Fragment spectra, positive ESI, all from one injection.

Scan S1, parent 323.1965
BIG PEAKS [>50%]: [323.1964 [C17H27N2O4+ (precursor)], 96.0449 [C5H6NO+]]
MID-SIZE PEAKS [10-50%]: [86.0970 [C5H12N+], 178.0863 [C10H12NO2+], 132.0809 [C9H10N+], 132.1020 [C6H14NO2+]]
SMALL PEAKS [<10%]: [110.0604 [C6H8NO+], 195.0648 [C10H11O4+], 74.0243 [C2H4NO2+], 130.0864 [C6H12NO2+], 137.0598 [C8H9O2+], 70.0658 [C4H8N+], 120.0810 [C8H10N+], 136.0757 [C8H10NO+], 97.0652 [C6H9O+], 121.0650 [C8H9O+], 182.1539 [C11H20NO+], 98.0605 [C5H8NO+], 140.1069 [C8H14NO+], 105.0703 [C8H9+], 305.1499, 305.0846, 305.1133, 95.0497, 91.0548, 112.0761, 72.0814, 163.0502, 277.1910, 116.0709, 84.0450, 277.1208, 83.0498, 124.0760, 107.0495, 81.0705]
Call: Composition C17H27N2O4+; not identified further. Likely class: Carboxylic acids and derivatives. Confidence 0.92. Observed at 493 s.

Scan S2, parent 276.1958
BIG PEAKS [>50%]: [128.1071 [C7H14NO+], 276.1955 [C17H26NO2+ (precursor)], 86.0969 [C5H12N+]]
MID-SIZE PEAKS [10-50%]: [146.1175 [C7H16NO2+], 104.0710 [C4H10NO2+], 216.1226, 131.0703, 130.0499, 72.0450 [C3H6NO+], 84.0449 [C4H6NO+]]
SMALL PEAKS [<10%]: [124.0759 [C7H10NO+], 234.1334, 230.0481, 87.0445 [C4H7O2+], 216.0867, 85.0653 [C5H9O+], 113.0600 [C6H9O2+], 258.1890, 258.0759, 148.0392 [C8H6NO2+], 88.0398 [C3H6NO2+], 102.0554 [C4H8NO2+], 95.0496 [C6H7O+], 171.0637, 198.1122, 145.0858, 83.0497, 173.0810, 104.1073, 100.0760, 184.0969, 114.0552, 230.0810, 121.0286, 230.1384, 111.0443]
Call: Composition C17H26NO2+; not identified further. Confidence 0.99. Observed at 502 s.

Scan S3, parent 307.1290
BIG PEAKS [>50%]: [162.1277 [C11H16N+], 221.1760]
MID-SIZE PEAKS [10-50%]: [114.1028, 72.0814 [C4H10N+], 164.0705 [C9H10NO2+], 204.1495, 102.0553 [C4H8NO2+], 187.1229 [C12H15N2+], 145.0760 [C9H9N2+], 192.0654 [C10H10NO3+], 97.0764 [C5H9N2+], 120.0809 [C8H10N+], 70.0658 [C4H8N+], 136.0757 [C8H10NO+], 213.0867 [C9H13N2O4+ (C6H6O lost)], 81.0341 [C5H5O+], 160.1121 [C11H14N+], 134.0965 [C9H12N+], 96.0448 [C5H6NO+], 265.1658]
SMALL PEAKS [<10%]: [249.1128 [C14H17O4+ (CH2N2O lost)], 84.0449 [C4H6NO+], 147.1042, 108.0811 [C7H10N+], 107.0495 [C7H7O+], 137.0792, 121.0887, 189.0662 [C10H9N2O2+], 74.0607 [C3H8NO+], 167.0815 [C8H11N2O2+], 150.0550 [C8H8NO2+], 177.0536, 230.1288, 231.1127 [C13H15N2O2+ (C2H4O3 lost)], 114.0011, 105.0702 [C8H9+]]
Call: Composition C15H19N2O5+; not identified further. Another ion of the same compound would help confirm this. Confidence 0.91. Observed at 503 s.

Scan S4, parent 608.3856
BIG PEAKS [>50%]: [89.0603 [C4H9O2+]]
MID-SIZE PEAKS [10-50%]: [133.0861 [C6H13O3+], 87.0446 [C4H7O2+], 177.1124 [C8H17O4+]]
SMALL PEAKS [<10%]: [131.0705, 220.0972, 86.0970]
Call: Tentative: HO-PEG13-OH (C26H54O14, [M+NH4]+), OCCOCCOCCOCCOCCOCCOCCOCCOCCOCCOCCOCCOCCO, or a close isomer. Observed at 508 s.

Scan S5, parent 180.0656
BIG PEAKS [>50%]: [94.0655 [C6H8N+ (C3H2O3 lost)], 121.0649]
MID-SIZE PEAKS [10-50%]: [180.0654 [C9H10NO3+ (precursor)]]
SMALL PEAKS [<10%]: [136.0756 [C8H10NO+ (CO2 lost)], 162.0548 [C9H8NO2+ (H2O lost)], 138.0912, 138.0549 [C7H8NO2+ (C2H2O lost)], 93.0703, 95.0495, 120.0446 [C7H6NO+ (C2H4O2 lost)], 103.0545, 91.0547]
Call: Tentative: 4-Acetamidobenzoic acid (C9H9NO3, [M+H]+), CC(=O)Nc1ccc(C(=O)O)cc1, or a close isomer. Belongs to Benzenoids / Benzene and substituted derivatives. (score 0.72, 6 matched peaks). Observed at 511 s.

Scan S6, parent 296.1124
BIG PEAKS [>50%]: [136.0758 [C8H10NO+]]
MID-SIZE PEAKS [10-50%]: [137.0598 [C8H9O2+], 218.0812 [C12H12NO3+ (C2H6O3 lost)], 236.0916 [C12H14NO4+ (C2H4O2 lost)], 119.0494 [C8H7O+], 179.0701 [C10H11O3+], 278.1019 [C14H16NO5+ (H2O lost)], 296.1118 [C14H18NO6+ (precursor)], 101.0237 [C4H5O3+], 91.0547 [C7H7+], 196.0969 [C10H14NO3+], 87.0446 [C4H7O2+]]
SMALL PEAKS [<10%]: [278.1381, 200.0705 [C12H10NO2+ (C2H8O4 lost)], 250.1062, 147.0441 [C9H7O2+], 128.0708 [C6H10NO2+], 167.0702 [C9H11O3+], 122.0602 [C7H8NO+], 182.0813 [C9H12NO3+], 232.0965 [C13H14NO3+ (CH2O2 + H2O lost)], 72.0815 [C4H10N+], 246.0765 [C13H12NO4+ (CH6O2 lost)], 100.0397, 70.0658, 154.0863, 73.0291, 121.0650, 254.1014, 164.0704, 190.0862, 176.0705, 107.0496, 165.0543, 94.0658, 208.0968]
Call: Likely formula C14H17NO6 ([M+H]+, ion C14H18NO6+). Likely class: Carboxylic acids and derivatives. Confidence 0.94. Observed at 514 s.
Possible structures for C14H17NO6 [M+H]+ (probability): COC(=O)C(Cc1ccc(O)cc1)NC(=O)CCC(=O)O (in silico): 0.05; O=C(O)CCCC(=O)NC(Cc1ccc(O)cc1)C(=O)O (in silico): 0.05; something else: 0.90

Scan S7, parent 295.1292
BIG PEAKS [>50%]: [121.0650 [C8H9O+]]
MID-SIZE PEAKS [10-50%]: [130.0500 [C5H8NO3+], 138.0914 [C8H12NO+], 251.1178, 105.0339 [C7H5O+], 128.0707 [C6H10NO2+], 108.0447 [C6H6NO+]]
SMALL PEAKS [<10%]: [86.0970 [C5H12N+], 277.0960, 249.1013, 249.1236 [C13H17N2O3+ (CH2O2 lost)], 164.0341 [C8H6NO3+], 91.0547 [C7H7+], 203.0900, 120.0810 [C8H10N+], 87.0446 [C4H7O2+], 152.1070 [C9H14NO+], 277.1216, 93.0704, 231.1132, 95.0496, 146.0600, 267.1128, 70.0658, 158.0449, 277.1897, 152.0705, 162.0910, 126.0552, 144.0808, 84.0449, 236.0936, 105.0703, 139.0503, 136.0756, 116.0710]
Call: Likely formula C14H18N2O5 ([M+H]+, ion C14H19N2O5+). Confidence 0.92. Observed at 518 s.

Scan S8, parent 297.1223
BIG PEAKS [>50%]: [180.0807 [C13H10N+], 224.1070 [C15H14NO+ (C2H3NO2 lost)]]
MID-SIZE PEAKS [10-50%]: [223.0991 [C15H13NO+•], 95.0496 [C6H7O+], 87.0446 [C4H7O2+], 157.0761 [C10H9N2+], 279.1052, 203.0814 [C11H11N2O2+ (C6H6O lost)], 223.1441, 211.0795, 280.0967 [C17H14NO3+ (NH3 lost)], 251.1382]
SMALL PEAKS [<10%]: [210.0916 [C14H12NO+ (C3H5NO2 lost)], 130.0652 [C9H8N+], 88.0480, 136.0759 [C8H10NO+], 70.0658 [C4H8N+], 182.0968 [C13H12N+], 137.0795, 206.0972 [C15H12N+ (C2H5NO3 lost)], 181.0873, 84.0814 [C5H10N+], 107.0495 [C7H7O+], 167.0716, 91.0547 [C7H7+], 81.0341 [C5H5O+], 191.0712 [C11H11O3+], 269.1497, 164.0704 [C9H10NO2+], 110.0603 [C6H8NO+], 125.0601 [C7H9O2+], 226.0164, 279.1345, 210.0755, 140.0703 [C7H10NO2+], 138.0546 [C7H8NO2+]]
Call: Likely formula C17H16N2O3 ([M+H]+, ion C17H17N2O3+). Likely class: Harmala alkaloids. Confidence 0.96. Observed at 521 s.
Possible structures for C17H16N2O3 [M+H]+ (probability): Cc1ccc(C2NC(C(=O)O)Cc3c2[nH]c2ccccc32)o1 (in silico): 0.16; something else: 0.84

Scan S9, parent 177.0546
BIG PEAKS [>50%]: [105.0702 [C8H9+ (C2O3 lost)], 91.0547 [C7H7+ (C3H2O3 lost)], 137.0599, 151.0390 [C8H7O3+ (C2H2 lost)], 121.0650 [C8H9O+ (C2O2 lost)], 161.0596, 95.0496 [C6H7O+ (C4H2O2 lost)], 119.0494 [C8H7O+ (C2H2O2 lost)], 133.0652 [C9H9O+ (CO2 lost)], 137.0793, 149.0597 [C9H9O2+ (CO lost)]]
MID-SIZE PEAKS [10-50%]: [107.0494 [C7H7O+ (C3H2O2 lost)], 119.0686, 119.0857, 93.0704 [C7H9+ (C3O3 lost)], 151.0756, 151.1118, 147.0441 [C9H7O2+ (CH2O lost)], 133.1011, 79.0548 [C6H7+ (C4H2O3 lost)], 109.0651, 137.0957, 123.0808, 97.0288 [C5H5O2+ (C5H4O lost)], 81.0705, 95.0860, 123.0443 [C7H7O2+ (C3H2O lost)], 161.0966, 133.0762, 161.1084, 109.1015, 136.0757, 81.0341 [C5H5O+ (C5H4O2 lost)], 161.0802, 103.0546 [C8H7+ (C2H2O3 lost)], 107.0858]
Call: Composition C10H9O3+; not identified further. Confidence 1.00. Observed at 524 s.
Possible structures for C10H10O4 [M+H-H2O]+ (probability): Piperonyl acetate, CC(=O)OCc1ccc2c(c1)OCO2: 0.12; something else: 0.88

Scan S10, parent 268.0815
BIG PEAKS [>50%]: [107.0495 [C7H7O+], 134.0449 [C4H8NO4+]]
MID-SIZE PEAKS [10-50%]: [88.0398 [C3H6NO2+], 116.0345 [C4H6NO3+], 74.0243 [C2H4NO2+], 250.2527, 151.0754]
SMALL PEAKS [<10%]: [184.0451, 120.0810, 136.0617, 208.0966, 194.0806, 222.1100, 250.1076, 121.0649, 101.0601, 91.0547 [C7H7+], 162.0910, 137.0597, 86.0969, 236.0916, 250.0732, 151.0389, 222.0762 [C11H12NO4+ (CH2O2 lost)], 154.0495, 119.0495, 95.0496, 208.0424, 250.1440, 140.0340, 70.0658, 148.0754, 124.0395, 190.0500, 136.0756 [C8H10NO+], 138.0547]
Call: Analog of Phenylacetylaspartic acid (O=C(O)CC(NC(=O)Cc1ccccc1)C(=O)O); mass difference +15.9949, +O. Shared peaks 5, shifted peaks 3. Formula C12H13NO6, [M+H]+. Treat the relationship as a lead only. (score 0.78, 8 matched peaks). Observed at 528 s.

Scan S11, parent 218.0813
BIG PEAKS [>50%]: [132.0444 [C8H6NO+ (C4H6O2 lost)], 158.0600 [C10H8NO+ (C2H4O2 lost)]]
MID-SIZE PEAKS [10-50%]: [218.0810 [C12H12NO3+ (precursor)], 130.0652 [C9H8N+ (C3H4O3 lost)], 86.0970, 134.0448, 150.0774]
SMALL PEAKS [<10%]: [162.0774, 74.0607, 88.0398 [C3H6NO2+], 132.1019, 190.0861 [C11H12NO2+ (CO lost)], 172.1331, 100.0397, 116.0344, 74.0243, 186.0549, 176.0706, 85.0653, 104.0498, 176.0898, 104.0709, 116.0708, 158.1174, 186.1125, 119.0686, 159.0636, 174.0549, 131.0686, 172.0753, 200.0706, 200.1281, 102.0553]
Call: Composition C12H12NO3+; not identified further. Confidence 0.97. Observed at 532 s.

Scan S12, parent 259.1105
BIG PEAKS [>50%]: [227.0848 [C10H15N2O2S+ (CH4O lost)]]
MID-SIZE PEAKS [10-50%]: [120.0810, 259.1113 [C11H19N2O3S+ (precursor)]]
SMALL PEAKS [<10%]: [86.0969, 84.0449, 97.0401 [C4H5N2O+], 166.0684 [C9H12NS+ (C2H7NO3 lost)], 231.1128, 123.0264 [C7H7S+], 102.0553, 167.0525 [C9H11OS+ (C2H8N2O2 lost)], 209.0743 [C10H13N2OS+ (CH6O2 lost)], 186.0914, 72.0814, 199.0905 [C9H15N2OS+ (C2H4O2 lost)], 139.0576 [C8H11S+], 184.0789 [C9H14NOS+ (C2H5NO2 lost)], 105.0702 [C8H9+], 172.0062, 137.0167]
Call: [M+H]+ of C11H18N2O3S; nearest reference COC(=O)CCCCC1SCC2NC(=O)NC21, or a close isomer. (Organoheterocyclic compounds > Biotin and derivatives). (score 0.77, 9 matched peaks). Observed at 540 s.

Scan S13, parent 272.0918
BIG PEAKS [>50%]: [244.0966 [C14H14NO3+ (CO lost)], 198.0913 [C13H12NO+ (C2H2O3 lost)]]
MID-SIZE PEAKS [10-50%]: [226.0862 [C14H12NO2+ (CH2O2 lost)], 181.0647 [C13H9O+ (C2H5NO3 lost)], 272.0913 [C15H14NO4+ (precursor)], 254.0805, 99.0444 [C5H7O2+], 254.1746]
SMALL PEAKS [<10%]: [183.0676, 196.0757 [C13H10NO+ (C2H4O3 lost)], 138.0548 [C7H8NO2+], 194.1175, 131.0491 [C9H7O+], 80.0500 [C5H6N+], 86.0969, 120.0445 [C7H6NO+], 180.0808 [C13H10N+ (C2H4O4 lost)], 138.0912, 116.0707, 84.0449, 212.1279, 70.0658, 213.0910, 107.0494, 105.0702, 123.0442, 147.1167, 150.0548, 254.1387, 184.0968, 91.0547, 184.0758, 95.0496, 158.0599, 126.0551, 166.0859]
Call: Composition C15H14NO4+; not identified further. Likely class: Carboxylic acids and derivatives. Confidence 0.99. Observed at 541 s.

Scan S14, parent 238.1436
BIG PEAKS [>50%]: [137.0596 [C8H9O2+]]
MID-SIZE PEAKS [10-50%]: [108.0447 [C6H6NO+], 154.0861 [C8H12NO2+ (C5H8O lost)], 91.0547 [C7H7+], 178.0497, 164.0704 [C9H10NO2+ (C4H10O lost)], 121.0649 [C8H9O+], 106.0655 [C7H8N+], 132.0444, 192.0650]
SMALL PEAKS [<10%]: [80.0500 [C5H6N+], 150.0548 [C8H8NO2+ (C5H12O lost)], 134.0600 [C8H8NO+], 192.1016 [C11H14NO2+ (C2H6O lost)], 238.1439 [C13H20NO3+ (precursor)], 178.0858 [C10H12NO2+ (C3H8O lost)], 220.0968, 119.0493 [C8H7O+], 142.0498 [C6H8NO3+ (C7H12 lost)], 206.0446, 79.0548 [C6H7+], 148.0755 [C9H10NO+ (C4H10O2 lost)], 114.0551 [C5H8NO2+], 210.0756, 136.0392 [C7H6NO2+], 136.0755, 122.0603, 133.0522, 160.0391, 120.0809, 206.0807, 104.0497, 120.0445, 84.0449, 94.0656, 85.0653]
Call: Likely formula C13H19NO3 ([M+H]+, ion C13H20NO3+). Confidence 0.94. Observed at 542 s.
Possible structures for C13H19NO3 [M+H]+ (probability): N-[2-(3,4-dihydroxyphenyl)ethyl]-3-methylbutanamide, CC(C)CC(=O)NCCc1ccc(O)c(O)c1 (in silico): 0.08; dopamine-C5:0, CCCCC(=O)NCCc1ccc(O)c(O)c1 (in silico): 0.06; something else: 0.86

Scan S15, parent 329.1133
BIG PEAKS [>50%]: [329.1131 [C17H17N2O5+ (precursor)]]
MID-SIZE PEAKS [10-50%]: [283.1075 [C16H15N2O3+ (CH2O2 lost)], 256.0966 [C15H14NO3+ (C2H3NO2 lost)], 257.0919 [C14H13N2O3+ (C3H4O2 lost)], 237.1022 [C15H13N2O+ (C2H4O4 lost)], 182.0965 [C13H12N+], 130.0652 [C9H8N+], 185.0709 [C11H9N2O+], 170.0599 [C11H8NO+], 210.0914 [C14H12NO+], 211.0865 [C13H11N2O+], 169.0759 [C11H9N2+]]
SMALL PEAKS [<10%]: [269.0919 [C15H13N2O3+ (C2H4O2 lost)], 215.0816 [C12H11N2O2+], 223.0866 [C14H11N2O+], 86.0969, 183.0916 [C12H11N2+], 207.0917 [C14H11N2+], 209.1071 [C14H13N2+], 168.0806 [C12H10N+], 219.0914 [C15H11N2+], 167.0726 [C12H9N+•], 198.0548 [C12H8NO2+], 195.0916 [C13H11N2+], 146.0600 [C9H8NO+], 228.1019 [C14H14NO2+], 144.0808 [C10H10N+], 206.0836, 197.0705 [C12H9N2O+], 70.0658 [C4H8N+], 186.0912 [C12H12NO+], 311.1018, 188.0706 [C11H10NO2+], 212.1283, 265.0973 [C16H13N2O2+ (CH2O2 + H2O lost)], 84.0449 [C4H6NO+]]
Call: Likely formula C17H16N2O5 ([M+H]+, ion C17H17N2O5+). Confidence 0.85. Observed at 544 s.

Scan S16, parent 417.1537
BIG PEAKS [>50%]: [167.0703 [C9H11O3+]]
MID-SIZE PEAKS [10-50%]: [181.0495 [C9H9O4+], 173.0597 [C11H9O2+], 417.1536 [C22H25O8+ (precursor)], 145.0648 [C10H9O+]]
SMALL PEAKS [<10%]: [387.1438 [C21H23O7+ (CH2O lost)], 233.0809 [C13H13O4+], 107.0495 [C7H7O+], 117.0701 [C9H9+], 139.0390 [C7H7O3+], 123.0443 [C7H7O2+], 205.0859 [C12H13O3+], 83.0497, 235.0962, 95.0496, 244.1164, 272.1116, 79.0549, 91.0547, 70.0658, 109.0652, 171.0652, 115.0545, 327.0960, 125.0599]
Call: Composition C22H25O8+; not identified further. Confidence 0.99. Observed at 546 s.
Possible structures for C22H26O9 [M+H-H2O]+ (probability): Ciwujiatone, COc1cc(C(=O)C2COC(c3cc(OC)c(O)c(OC)c3)C2CO)cc(OC)c1O: 0.34; something else: 0.66

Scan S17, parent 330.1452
BIG PEAKS [>50%]: [202.0863 [C12H12NO2+], 160.0757 [C10H10NO+], 270.1237 [C15H16N3O2+ (C2H4O2 lost)], 130.0653 [C9H8N+], 132.0809 [C9H10N+]]
MID-SIZE PEAKS [10-50%]: [84.0450 [C4H6NO+], 170.0601 [C11H8NO+], 187.0865 [C11H11N2O+], 159.0917 [C10H11N2+], 225.1023 [C14H13N2O+], 219.1129 [C12H15N2O2+], 156.1020 [C8H14NO2+], 280.1081 [C16H14N3O2+ (CH6O2 lost)], 125.0712 [C6H9N2O+], 86.0970 [C5H12N+], 153.0658 [C7H9N2O2+], 177.0547 [C10H9O3+], 330.1415 [C17H20N3O4+ (precursor)], 169.0760 [C11H9N2+]]
SMALL PEAKS [<10%]: [298.1185 [C16H16N3O3+ (CH4O lost)], 139.0501 [C6H7N2O2+], 129.0547 [C6H9O3+], 145.0284 [C9H5O2+], 252.1139 [C15H14N3O+ (C2H6O3 lost)], 253.0973 [C15H13N2O2+ (C2H7NO2 lost)], 126.0551 [C6H8NO2+], 136.0757 [C8H10NO+], 142.0654 [C10H8N+], 154.0500 [C7H8NO3+], 255.1121, 312.1298, 137.0600, 252.1582, 158.0598, 108.0450, 111.0559]
Call: Likely formula C17H19N3O4 ([M+H]+, ion C17H20N3O4+). Likely class: Carboxylic acids and derivatives. Confidence 0.95. Observed at 548 s.

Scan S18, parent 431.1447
BIG PEAKS [>50%]: [357.1444 [C19H21N2O5+ (C2H2O3 lost)], 269.1284 [C16H17N2O2+]]
MID-SIZE PEAKS [10-50%]: [343.1288 [C18H19N2O5+ (C3H4O3 lost)], 235.0754 [C16H11O2+], 252.1019 [C16H14NO2+], 207.0806 [C15H11O+], 403.1498 [C20H23N2O7+ (CO lost)], 280.0967 [C17H14NO3+], 297.1233 [C17H17N2O3+], 312.1228 [C18H18NO4+], 270.1123 [C16H16NO3+]]
SMALL PEAKS [<10%]: [237.0918 [C16H13O2+], 179.0855 [C14H11+], 263.0702 [C17H11O3+], 329.1492 [C18H21N2O4+], 254.1179 [C16H16NO2+], 217.0651 [C16H9O+], 234.0913 [C16H12NO+], 298.1072 [C17H16NO4+], 223.0756 [C15H11O2+], 262.0862 [C17H12NO2+], 139.0391 [C7H7O3+], 176.0706 [C10H10NO2+], 326.1025 [C18H16NO5+], 83.0497 [C5H7O+], 209.0975, 253.0854, 279.1121, 225.0917, 315.1333, 179.0702, 91.0546, 385.1386, 340.1185, 240.1018, 386.1228]
Call: Likely formula C21H22N2O8 ([M+H]+, ion C21H23N2O8+). Likely class: Carboxylic acids and derivatives. Confidence 0.98. Observed at 548 s.
Possible structures for C21H22N2O8 [M+H]+ (probability): COC(=O)C(Cc1ccc(O)c(-c2cc(CC(NC=O)C(=O)O)ccc2O)c1)NC=O (in silico): 0.19; CC(=O)NC(Cc1ccc(O)c(-c2cc(CC(NC=O)C(=O)O)ccc2O)c1)C(=O)O (in silico): 0.03; something else: 0.78

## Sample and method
Source given for the study: Streptomyces
Acquired on: Q Exactive
Genotype: wild type
Extract: methanol
Project: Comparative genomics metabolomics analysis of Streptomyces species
